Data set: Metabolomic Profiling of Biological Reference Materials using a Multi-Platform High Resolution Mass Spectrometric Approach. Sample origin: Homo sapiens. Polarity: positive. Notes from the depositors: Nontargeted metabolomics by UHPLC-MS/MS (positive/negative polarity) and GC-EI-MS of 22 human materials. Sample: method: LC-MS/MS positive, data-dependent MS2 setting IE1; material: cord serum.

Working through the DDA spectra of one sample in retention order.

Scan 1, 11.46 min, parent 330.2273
60.0810:8 = C3H10N+
67.0543:5 = C5H7+
85.0284:22 = C4H5O2+
109.1011:26 = C8H13+
127.1116:31 = C8H15O+
133.1014:6 = C10H13+ (C7H19NO5 lost)
141.1280:3 = C9H17O+ (C8H15NO4 lost)
151.1116:3 = C10H15O+ (C7H17NO4 lost)
157.0501:3 = C7H9O4+ (C10H23NO lost)
169.1227:5 = C10H17O2+ (C7H15NO3 lost)
172.1209:2
271.1548:5 = C14H23O5+ (C3H9N lost)
289.0820:5
330.2274:100 = precursor
ID: Lipid: CAR 10:1;O (C17H31NO5, [M+H]+). The places of the oxygens and of any double bond are not determined.

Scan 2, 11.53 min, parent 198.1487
69.0699:17 = C5H9+ (C6H11NO2 lost)
81.0696:7 = C6H9+ (C5H11NO2 lost)
83.0854:5 = C6H11+ (C5H9NO2 lost)
86.0603:6 = C4H8NO+ (C7H12O lost)
93.0699:11 = C7H9+ (C4H11NO2 lost)
95.0860:6 = C7H11+ (C4H9NO2 lost)
97.0649:7 = C6H9O+ (C5H11NO lost)
100.0755:5 = C5H10NO+ (C6H10O lost)
107.0853:9 = C8H11+ (C3H9NO2 lost)
109.1014:6 = C8H13+ (C3H7NO2 lost)
111.0804:5 = C7H11O+ (C4H9NO lost)
111.1169:7 = C8H15+ (C3H5NO2 lost)
114.0920:5 = C6H12NO+ (C5H8O lost)
115.9640:8
135.1167:45 = C10H15+ (CH5NO2 lost)
138.0663:5
152.1435:46 = C10H18N+ (CH2O2 lost)
153.1274:23 = C10H17O+ (CH3NO lost)
163.1117:9 = C11H15O+ (H2O + NH3 lost)
170.1540:16 = C10H20NO+ (CO lost)
180.1385:5 = C11H18NO+ (H2O lost)
198.1486:100 = precursor
ID: Composition C11H20NO2+; not identified further. (p = 1.00).
Chance of each structure for C11H19NO2 [M+H]+: azacyclododecane-2,12-dione, O=C1CCCCCCCCCC(=O)N1: 0.11; none of these: 0.89

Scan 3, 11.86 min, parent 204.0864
59.0404:3
60.0447:14 = C2H6NO+ (C6H8O4 lost)
84.0444:9 = C4H6NO+ (C4H8O4 lost)
96.0444:7 = C5H6NO+ (C3H8O4 lost)
114.0546:9 = C5H8NO2+ (C3H6O3 lost)
126.0550:41 = C6H8NO2+ (C2H6O3 lost)
138.0549:100 = C7H8NO2+ (CH6O3 lost)
144.0654:34 = C6H10NO3+ (C2H4O2 lost)
162.1772:4
168.0653:22 = C8H10NO3+ (2 H2O lost)
185.9868:8
186.0761:11 = C8H12NO4+ (H2O lost)
204.0866:13 = precursor
ID: Composition C8H14NO5+; not identified further. Class: Organooxygen compounds. (p = 1.00)

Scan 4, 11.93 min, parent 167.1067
79.0542:16 = C6H7+ (C4H8O2 lost)
84.9596:90
93.0700:14 = C7H9+ (C3H6O2 lost)
102.9486:7
102.9704:28
105.0696:12 = C8H9+ (C2H6O2 lost)
107.0492:21 = C7H7O+ (C3H8O lost)
107.0855:100 = C8H11+ (C2H4O2 lost)
110.0353:7
120.9808:11
121.0648:26 = C8H9O+ (C2H6O lost)
121.1013:30 = C9H13+ (CH2O2 lost)
123.0803:24 = C8H11O+ (C2H4O lost)
124.0509:10
125.0968:7 = C8H13O+ (C2H2O lost)
125.1072:7
125.9641:8
131.0863:9 = C10H11+ (2 H2O lost)
139.0753:31 = C8H11O2+ (C2H4 lost)
142.0614:7
149.0961:62 = C10H13O+ (H2O lost)
167.1066:80 = precursor
ID: Composition C10H15O2+; not identified further. (p = 1.00)

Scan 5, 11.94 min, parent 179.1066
53.0836:4
59.0494:80 = C3H7O+ (C8H8O lost)
81.0698:5 = C6H9+ (C5H6O2 lost)
91.0544:8 = C7H7+ (C4H8O2 lost)
95.0859:5 = C7H11+ (C4H4O2 lost)
105.0702:7 = C8H9+ (C3H6O2 lost)
119.0503:6
119.0854:51 = C9H11+ (C2H4O2 lost)
121.0648:30 = C8H9O+ (C3H6O lost)
128.9509:9
133.0653:6 = C9H9O+ (C2H6O lost)
133.1009:8 = C10H13+ (CH2O2 lost)
137.0587:4
146.9611:7
155.9748:8
161.0960:100 = C11H13O+ (H2O lost)
163.1061:5
179.1063:55 = precursor
ID: Composition C11H15O2+; not identified further. Class: Organooxygen compounds. (p = 1.00)

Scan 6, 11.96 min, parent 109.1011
55.0545:7 = C4H7+ (C4H6 lost)
67.0543:100 = C5H7+ (C3H6 lost)
79.0542:7 = C6H7+ (C2H6 lost)
81.0336:5
81.0699:30 = C6H9+ (C2H4 lost)
92.0801:4
109.1011:90 = precursor
ID: Composition C8H13+; not identified further. (p = 1.00)

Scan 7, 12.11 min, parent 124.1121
55.0546:3 = C4H7+ (C4H7N lost)
58.0654:4 = C3H8N+ (C5H6 lost)
67.0544:6 = C5H7+ (C3H7N lost)
78.0091:2
79.0542:20 = C6H7+ (C2H7N lost)
81.0699:6 = C6H9+ (C2H5N lost)
82.0608:2
82.0651:10 = C5H8N+ (C3H6 lost)
83.0732:2
83.0855:4 = C6H11+ (C2H3N lost)
85.9929:2
96.0444:4
96.0805:2 = C6H10N+ (C2H4 lost)
97.1011:2 = C7H13+ (HCN lost)
100.0244:2
101.0252:15
107.0856:16 = C8H11+ (NH3 lost)
119.0359:8
124.1121:100 = precursor
ID: Composition C8H14N+; not identified further. (p = 0.99)

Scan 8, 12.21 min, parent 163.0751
78.9800:6
86.0485:5
107.0491:12 = C7H7O+ (C3H4O lost)
107.0854:15 = C8H11+ (C2O2 lost)
116.9661:22
121.0649:89 = C8H9O+ (C2H2O lost)
121.1011:9
121.9572:12
135.0803:10 = C9H11O+ (CO lost)
139.9822:47
145.1015:7
163.0752:100 = precursor
ID: Composition C10H11O2+; not identified further. (p = 1.00)

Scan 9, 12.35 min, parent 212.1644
67.0543:5 = C5H7+ (C7H15NO2 lost)
69.0699:10 = C5H9+ (C7H13NO2 lost)
81.0698:8 = C6H9+ (C6H13NO2 lost)
83.0855:16 = C6H11+ (C6H11NO2 lost)
93.0699:11 = C7H9+ (C5H13NO2 lost)
95.0854:5 = C7H11+ (C5H11NO2 lost)
97.0649:6 = C6H9O+ (C6H13NO lost)
100.0756:4 = C5H10NO+ (C7H12O lost)
107.0855:8 = C8H11+ (C4H11NO2 lost)
111.0805:6 = C7H11O+ (C5H11NO lost)
114.0912:5 = C6H12NO+ (C6H10O lost)
121.1011:6 = C9H13+ (C3H9NO2 lost)
125.1327:4 = C9H17+ (C3H5NO2 lost)
135.1168:4 = C10H15+ (C2H7NO2 lost)
149.1325:40 = C11H17+ (CH5NO2 lost)
159.1171:7 = C12H15+ (2 H2O + NH3 lost)
166.1589:49 = C11H20N+ (CH2O2 lost)
167.1430:16 = C11H19O+ (CH3NO lost)
177.1272:4 = C12H17O+ (H2O + NH3 lost)
184.1694:16 = C11H22NO+ (CO lost)
194.1536:6 = C12H20NO+ (H2O lost)
212.1643:100 = precursor
ID: Composition C12H22NO2+; not identified further. (p = 1.00)

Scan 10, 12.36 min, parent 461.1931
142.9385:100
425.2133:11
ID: No annotation.

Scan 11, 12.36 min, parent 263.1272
151.0749:6 = C9H11O2+ (C6H8O2 lost)
175.0750:5 = C11H11O2+ (C4H8O2 lost)
189.0905:5 = C12H13O2+ (C3H6O2 lost)
201.0909:6 = C13H13O2+ (C2H6O2 lost)
203.1066:100 = C13H15O2+ (C2H4O2 lost)
217.1219:33 = C14H17O2+ (CH2O2 lost)
227.1062:16 = C15H15O2+ (2 H2O lost)
245.1174:64 = C15H17O3+ (H2O lost)
263.1257:30 = precursor
ID: Ion C15H19O4+, likely [M+H]+ of C15H18O4; structure open. (p = 0.72).
Chance of each structure for C15H18O4 [M+H]+: CC(=CCC1=CC(=O)C(C)=C(C)C1=O)CCC(=O)O: 0.09; Cc1c(O)cc(C=CC2(C)CCC(=O)O2)c(O)c1C: 0.08; none of these: 0.83

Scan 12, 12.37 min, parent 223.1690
67.0545:18 = C5H7+ (C9H16O2 lost)
73.0648:19 = C4H9O+ (C10H14O lost)
79.0541:21 = C6H7+ (C8H16O2 lost)
81.0699:30 = C6H9+ (C8H14O2 lost)
85.0646:16 = C5H9O+ (C9H14O lost)
93.0700:33 = C7H9+ (C7H14O2 lost)
95.0855:50 = C7H11+ (C7H12O2 lost)
107.0856:37 = C8H11+ (C6H12O2 lost)
109.1012:36 = C8H13+ (C6H10O2 lost)
121.0647:21 = C8H9O+ (C6H14O lost)
121.1014:33 = C9H13+ (C5H10O2 lost)
131.0849:13
135.0800:33 = C9H11O+ (C5H12O lost)
139.0753:14 = C8H11O2+ (C6H12 lost)
153.0909:15 = C9H13O2+ (C5H10 lost)
163.1480:100 = C12H19+ (C2H4O2 lost)
177.1636:14 = C13H21+ (CH2O2 lost)
187.1482:29 = C14H19+ (2 H2O lost)
189.9263:12
200.0595:11
205.1584:43 = C14H21O+ (H2O lost)
223.1688:100 = precursor
ID: Composition C14H23O2+; not identified further. (p = 1.00)

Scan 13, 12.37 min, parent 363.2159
97.0647:9 = C6H9O+
109.0648:7 = C7H9O+
121.0648:40 = C8H9O+
145.1017:4 = C11H13+
147.0803:4 = C10H11O+
175.1121:5 = C12H15O+ (C9H16O4 lost)
185.0951:3 = C13H13O+ (C8H18O4 lost)
187.1112:6 = C13H15O+ (C8H16O4 lost)
239.1431:4
241.1592:5 = C17H21O+ (C4H10O4 lost)
249.1637:5 = C19H21+ (C2H10O5 lost)
251.1430:5 = C18H19O+ (C3H12O4 lost)
267.1739:23 = C19H23O+ (C2H8O4 lost)
269.1898:13 = C19H25O+ (C2H6O4 lost)
281.1896:7 = C20H25O+ (CH6O4 lost)
285.1859:4 = C19H25O2+ (C2H6O3 lost)
291.1736:7 = C21H23O+ (H8O4 lost)
297.1851:7 = C20H25O2+ (CH6O3 lost)
309.1853:18 = C21H25O2+ (3 H2O lost)
327.1952:24 = C21H27O3+ (2 H2O lost)
345.2049:11 = C21H29O4+ (H2O lost)
363.2160:100 = precursor
ID: C21H30O5, seen as [M+H]+. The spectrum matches Hydrocortisone, CC12CCC(=O)C=C1CCC1C2C(O)CC2(C)C1CCC2(O)C(=O)CO (MSI level 2). Belongs to Lipids and lipid-like molecules > Steroids and steroid derivatives.

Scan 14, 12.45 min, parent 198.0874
72.0443:1 = C3H6NO+ (C5H6N2O2 lost)
83.0854:2 = C6H11+ (C2HN3O3 lost)
84.0444:27 = C4H6NO+ (C4H6N2O2 lost)
112.0392:19 = C5H6NO2+ (C3H6N2O lost)
113.0709:4 = C5H9N2O+ (C3H3NO2 lost)
115.9641:4
138.0661:2 = C6H8N3O+ (C2H4O2 lost)
141.0659:4 = C6H9N2O2+ (C2H3NO lost)
152.0706:4
157.0610:23 = C6H9N2O3+ (C2H3N lost)
168.0546:2
169.0609:22 = C7H9N2O3+ (CH3N lost)
170.0364:10
170.0925:6 = C7H12N3O2+ (CO lost)
183.0641:5 = C7H9N3O3+•
198.0874:100 = precursor
ID: Composition C8H12N3O3+; not identified further. (p = 0.96)

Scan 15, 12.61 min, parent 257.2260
67.0543:1 = C5H7+ (C14H22 lost)
69.0700:1 = C5H9+ (C14H20 lost)
81.0699:2 = C6H9+ (C13H20 lost)
83.0854:4 = C6H11+ (C13H18 lost)
93.0699:1 = C7H9+ (C12H20 lost)
95.0854:5 = C7H11+ (C12H18 lost)
105.0700:1 = C8H9+ (C11H20 lost)
107.0854:3 = C8H11+ (C11H18 lost)
109.1011:5 = C8H13+ (C11H16 lost)
121.1012:7 = C9H13+ (C10H16 lost)
123.1167:2 = C9H15+ (C10H14 lost)
133.1014:2 = C10H13+ (C9H16 lost)
135.1169:7 = C10H15+ (C9H14 lost)
147.1168:15 = C11H15+ (C8H14 lost)
149.1326:6 = C11H17+ (C8H12 lost)
161.1324:11 = C12H17+ (C7H12 lost)
163.1479:2 = C12H19+ (C7H10 lost)
175.1481:11 = C13H19+ (C6H10 lost)
187.1479:1 = C14H19+ (C5H10 lost)
189.1636:1 = C14H21+ (C5H8 lost)
201.1636:2 = C15H21+ (C4H8 lost)
257.2261:100 = precursor
ID: Composition C19H29+; not identified further. Class: Steroids and steroid derivatives. (p = 1.00).
Chance of each structure: Androstane-3,17-diol, CC12CCC3C(CCC4CC(O)CCC43C)C1CCC2O as [M+H-2H2O]+: 0.14; CC12CCCC1C1CC=C3CC(O)CCC3(C)C1CC2 as [M+H-H2O]+: 0.09; CC12CCCC=C1CCC1C2CCC2(C)C(O)CCC12 as [M+H-H2O]+: 0.09; none of these: 0.68

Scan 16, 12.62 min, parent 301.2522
95.0856:13 = C7H11+
109.1011:8 = C8H13+ (C13H20O lost)
121.1009:7 = C9H13+ (C12H20O lost)
135.1170:12 = C10H15+ (C11H18O lost)
147.1167:7 = C11H15+ (C10H18O lost)
149.1322:9 = C11H17+ (C10H16O lost)
161.1324:7 = C12H17+ (C9H16O lost)
163.1479:7 = C12H19+ (C9H14O lost)
173.1327:5 = C13H17+ (C8H16O lost)
175.1476:10 = C13H19+ (C8H14O lost)
187.1477:17 = C14H19+ (C7H14O lost)
189.1638:8 = C14H21+ (C7H12O lost)
199.0159:6
201.1642:10 = C15H21+ (C6H12O lost)
205.1585:7 = C14H21O+ (C7H12 lost)
213.1635:6 = C16H21+ (C5H12O lost)
219.1737:6 = C15H23O+ (C6H10 lost)
259.0737:9
260.1008:6
283.2101:5
283.2416:72 = C21H31+ (H2O lost)
301.2523:100 = precursor
ID: Composition C21H33O+; not identified further. Class: Steroids and steroid derivatives. (p = 1.00)

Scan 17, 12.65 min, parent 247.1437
72.0446:1 = C3H6NO+ (C11H13NO lost)
72.0808:16 = C4H10N+ (C10H9NO2 lost)
148.0757:7 = C9H10NO+ (C5H9NO lost)
148.1120:21 = C10H14N+ (C4H5NO2 lost)
151.8564:1
187.2103:1
205.9726:2
247.1441:100 = precursor
ID: Composition C14H19N2O2+; not identified further. (p = 0.99)

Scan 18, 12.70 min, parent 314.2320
60.0810:13 = C3H10N+
69.0697:4
85.0284:93 = C4H5O2+
92.0816:4
135.1165:3 = C10H15+ (C7H17NO4 lost)
144.1022:3
153.1274:11 = C10H17O+ (C7H15NO3 lost)
157.0493:4
171.1378:4
255.1588:38 = C14H23O4+ (C3H9N lost)
255.1834:3
314.2323:100 = precursor
ID: Lipid CAR 10:1 (C17H32NO4, [M]+), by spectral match. Double-bond position and branching are not determined. Class: acylcarnitine.

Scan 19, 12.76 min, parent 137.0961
55.0182:3
55.0545:4
57.0701:11 = C4H9+ (C5H4O lost)
67.0543:23 = C5H7+ (C4H6O lost)
69.0335:11 = C4H5O+ (C5H8 lost)
69.0699:6 = C5H9+ (C4H4O lost)
79.0539:6 = C6H7+ (C3H6O lost)
81.0699:86 = C6H9+ (C3H4O lost)
91.0543:14 = C7H7+ (C2H6O lost)
92.0575:3
92.0788:5
93.0699:14 = C7H9+ (C2H4O lost)
95.0490:10 = C6H7O+ (C3H6 lost)
95.0854:100 = C7H11+ (C2H2O lost)
109.0647:13 = C7H9O+ (C2H4 lost)
109.1010:23 = C8H13+ (CO lost)
119.0855:7 = C9H11+ (H2O lost)
130.8234:3
137.0962:72 = precursor
ID: Composition C9H13O+; not identified further. (p = 1.00).
Chance of each structure for C9H12O [M+H]+: 4-Ethyl-2-methylphenol, CCc1ccc(O)c(C)c1: 0.05; 2-Ethyl-6-methylphenol, CCc1cccc(C)c1O: 0.04; Cc1ccc(C(C)O)cc1: 0.04; 2-Ethyl-4-methylphenol, CCc1cc(C)ccc1O: 0.03; none of these: 0.84

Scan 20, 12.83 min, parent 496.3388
86.0963:6 = C5H12N+
89.0595:3
104.1069:66 = C5H14NO+
184.0732:100 = C5H15NO4P+
478.3304:11 = C24H49NO6P+ (H2O lost)
496.3393:27 = precursor
ID: [M+H]+ of LPC 16:0, C24H50NO7P (rule-based lipid annotation). Branching and the place of the chain on the backbone are not determined.

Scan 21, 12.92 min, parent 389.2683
93.0699:7 = C7H9+
95.0854:10 = C7H11+
119.0858:9 = C9H11+
145.1007:9 = C11H13+
157.1010:7 = C12H13+
159.1170:6 = C12H15+
173.1323:6 = C13H17+
184.0735:7
197.1320:8 = C15H17+ (C9H20O4 lost)
205.9943:6
211.1481:14 = C16H19+ (C8H18O4 lost)
225.1627:12
245.1526:8 = C16H21O2+ (C8H16O2 lost)
247.1693:17 = C16H23O2+ (C8H14O2 lost)
259.1691:8 = C17H23O2+ (C7H14O2 lost)
261.1850:8 = C17H25O2+ (C7H12O2 lost)
317.2256:8 = C24H29+ (H8O4 lost)
335.2368:39 = C24H31O+ (3 H2O lost)
351.2141:6
353.2475:100 = C24H33O2+ (2 H2O lost)
371.2581:34 = C24H35O3+ (H2O lost)
389.2685:75 = precursor
ID: Composition C24H37O4+; not identified further. Class: Steroids and steroid derivatives. (p = 1.00)

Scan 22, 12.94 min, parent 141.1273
57.0701:3
67.0544:6 = C5H7+ (C4H10O lost)
70.0654:3
71.0492:48 = C4H7O+ (C5H10 lost)
71.0856:73 = C5H11+ (C4H6O lost)
81.0699:16 = C6H9+ (C3H8O lost)
85.0648:3
95.0602:2
95.0855:5 = C7H11+ (C2H6O lost)
98.0966:3
99.0804:42 = C6H11O+ (C3H6 lost)
100.0243:10
113.9638:4
116.9718:5
117.9754:2
118.0349:5
118.9675:6
123.1169:3
141.1275:100 = precursor
ID: Composition C9H17O+; not identified further. Possibly formed in the source. (p = 1.00)

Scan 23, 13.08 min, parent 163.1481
67.0544:7 = C5H7+ (C7H12 lost)
69.0700:6 = C5H9+ (C7H10 lost)
79.0542:8 = C6H7+ (C6H12 lost)
81.0700:20 = C6H9+ (C6H10 lost)
93.0700:17 = C7H9+ (C5H10 lost)
95.0853:20 = C7H11+ (C5H8 lost)
107.0490:4
107.0855:34 = C8H11+ (C4H8 lost)
109.1006:3 = C8H13+ (C4H6 lost)
116.9660:4
121.0649:4
121.1012:43 = C9H13+ (C3H6 lost)
124.0883:2
126.0650:3
135.1170:8 = C10H15+ (C2H4 lost)
139.9820:7
145.0650:4
163.1481:100 = precursor
ID: Composition C12H19+; not identified further. (p = 1.00)

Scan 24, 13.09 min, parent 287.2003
67.0543:3 = C5H7+
81.0702:3 = C6H9+
85.0563:3
97.0649:5 = C6H9O+ (C13H18O lost)
107.0858:3
123.0801:3 = C8H11O+ (C11H16O lost)
145.1021:3
147.1168:11 = C11H15+ (C8H12O2 lost)
159.1166:7 = C12H15+ (C7H12O2 lost)
169.1008:3
173.1326:8 = C13H17+ (C6H10O2 lost)
180.0806:4
209.1323:5 = C16H17+ (C3H10O2 lost)
211.1479:4 = C16H19+ (C3H8O2 lost)
225.1633:3
227.1428:4 = C16H19O+ (C3H8O lost)
241.1956:4 = C18H25+ (CH2O2 lost)
251.1801:14 = C19H23+ (2 H2O lost)
269.1898:78 = C19H25O+ (H2O lost)
287.2005:100 = precursor
ID: Ion C19H27O2+, likely [M+H]+ of C19H26O2; structure open. Class: Steroids and steroid derivatives. (p = 0.83).
Chance of each structure for C19H26O2 [M+H]+: CC12CCC3C(CC=C4CC(O)CCC43C)C1=CCC2=O: 0.15; CC12CCC3C(C=CC4=CCC(O)CC43C)C1CCC2=O: 0.05; CC12CCC3C(CC=C4CCCC(=O)C43C)C1CCC2=O: 0.05; none of these: 0.75

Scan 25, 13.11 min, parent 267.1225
165.0546:10 = C9H9O3+ (C5H10O2 lost)
205.1225:14 = C13H17O2+ (CH2O3 lost)
207.1014:22 = C12H15O3+ (C2H4O2 lost)
211.0601:12 = C10H11O5+ (C4H8 lost)
221.1179:5 = C13H17O3+ (CH2O2 lost)
223.1328:32 = C13H19O3+ (CO2 lost)
225.1120:100 = C12H17O4+ (C2H2O lost)
226.1805:4
239.1277:4 = C13H19O4+ (CO lost)
249.1119:64 = C14H17O4+ (H2O lost)
267.1233:44 = precursor
ID: Composition C14H19O5+; not identified further. (p = 1.00)
